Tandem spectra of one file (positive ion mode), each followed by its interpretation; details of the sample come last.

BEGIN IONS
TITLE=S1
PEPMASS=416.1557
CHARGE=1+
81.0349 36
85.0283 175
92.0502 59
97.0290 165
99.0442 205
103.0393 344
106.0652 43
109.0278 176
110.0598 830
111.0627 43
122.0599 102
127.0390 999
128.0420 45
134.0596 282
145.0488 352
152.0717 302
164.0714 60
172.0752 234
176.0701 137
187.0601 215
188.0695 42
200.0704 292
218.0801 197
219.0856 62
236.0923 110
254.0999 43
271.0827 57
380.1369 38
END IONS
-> C18H26NO10+; most likely C18H25NO10 as [M+H]+. No structure assigned. Likely class: Saccharolipids. RT 184 s.
Possible structures for C18H25NO10 [M+H]+ (probability): CC(O)(CC(=O)O)CC(=O)OCC1OC(Oc2ccc(N)cc2)C(O)C(O)C1O (in silico) 10%; none of these 90%
Assigned peaks: 85.0283 = C4H5O2+; 92.0502 = C6H6N+; 97.0290 = C5H5O2+; 99.0442 = C5H7O2+; 103.0393 = C4H7O3+; 106.0652 = C7H8N+; 109.0278 = C6H5O2+; 110.0598 = C6H8NO+; 122.0599 = C7H8NO+; 127.0390 = C6H7O3+; 134.0596 = C8H8NO+; 145.0488 = C6H9O4+; 152.0717 = C8H10NO2+; 164.0714 = C9H10NO2+; 172.0752 = C11H10NO+; 176.0701 = C10H10NO2+; 187.0601 = C8H11O5+; 200.0704 = C12H10NO2+; 236.0923 = C12H14NO4+ (C6H12O6 lost)

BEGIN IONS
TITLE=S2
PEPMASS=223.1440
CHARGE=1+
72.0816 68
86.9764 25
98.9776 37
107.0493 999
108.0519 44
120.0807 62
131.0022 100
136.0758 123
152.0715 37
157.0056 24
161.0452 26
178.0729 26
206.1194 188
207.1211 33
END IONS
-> Composition C12H19N2O2+; not identified further. Likely class: Benzene and substituted derivatives. RT 44 s.
Assigned peaks: 72.0816 = C4H10N+ (C8H9NO2 lost); 107.0493 = C7H7O+ (C5H12N2O lost); 120.0807 = C8H10N+ (C4H9NO2 lost); 136.0758 = C8H10NO+ (C4H9NO lost)

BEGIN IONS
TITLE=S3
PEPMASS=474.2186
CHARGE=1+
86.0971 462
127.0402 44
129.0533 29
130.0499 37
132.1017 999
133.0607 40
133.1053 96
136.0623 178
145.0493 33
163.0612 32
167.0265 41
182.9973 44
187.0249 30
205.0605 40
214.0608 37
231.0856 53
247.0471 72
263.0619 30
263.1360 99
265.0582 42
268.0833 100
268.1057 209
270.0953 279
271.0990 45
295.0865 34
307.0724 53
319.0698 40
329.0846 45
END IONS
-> Composition C18H36NO13+; not identified further. Another ion of the same compound would help confirm this. RT 29 s.
Assigned peaks: 86.0971 = C5H12N+; 132.1017 = C6H14NO2+

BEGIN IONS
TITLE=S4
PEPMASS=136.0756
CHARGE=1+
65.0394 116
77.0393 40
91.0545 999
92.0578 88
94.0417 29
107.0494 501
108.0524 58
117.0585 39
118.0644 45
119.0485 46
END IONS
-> Composition C8H10NO+; not identified further. Possibly formed in the source. RT 24 s.
Assigned peaks: 65.0394 = C5H5+ (C3H5NO lost); 91.0545 = C7H7+ (CH3NO lost); 107.0494 = C7H7O+ (CH3N lost); 118.0644 = C8H8N+ (H2O lost); 119.0485 = C8H7O+ (NH3 lost)

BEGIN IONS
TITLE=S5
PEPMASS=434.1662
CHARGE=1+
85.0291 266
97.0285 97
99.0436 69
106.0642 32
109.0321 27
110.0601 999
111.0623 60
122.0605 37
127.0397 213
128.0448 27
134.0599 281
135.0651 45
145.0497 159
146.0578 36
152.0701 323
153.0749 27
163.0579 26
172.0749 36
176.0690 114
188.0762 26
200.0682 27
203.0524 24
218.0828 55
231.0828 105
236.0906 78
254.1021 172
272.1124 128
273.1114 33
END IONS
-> C18H28NO11+; most likely C18H27NO11 as [M+H]+. No structure assigned. RT 38 s.
Assigned peaks: 85.0291 = C4H5O2+; 97.0285 = C5H5O2+; 99.0436 = C5H7O2+; 110.0601 = C6H8NO+; 127.0397 = C6H7O3+; 134.0599 = C8H8NO+; 145.0497 = C6H9O4+; 152.0701 = C8H10NO2+; 254.1021 = C12H16NO5+ (C6H12O6 lost); 272.1124 = C12H18NO6+ (C6H10O5 lost)

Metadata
Source given for the study: food metagenome
Acquired on: maXis
Preparation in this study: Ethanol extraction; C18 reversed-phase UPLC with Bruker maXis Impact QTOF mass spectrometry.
Material: food
Method: C18 RP-UPLC, Bruker maXis Impact QTOF
Extract: ethanol
Data set: ONR - Human Diet - QTOF
MassIVE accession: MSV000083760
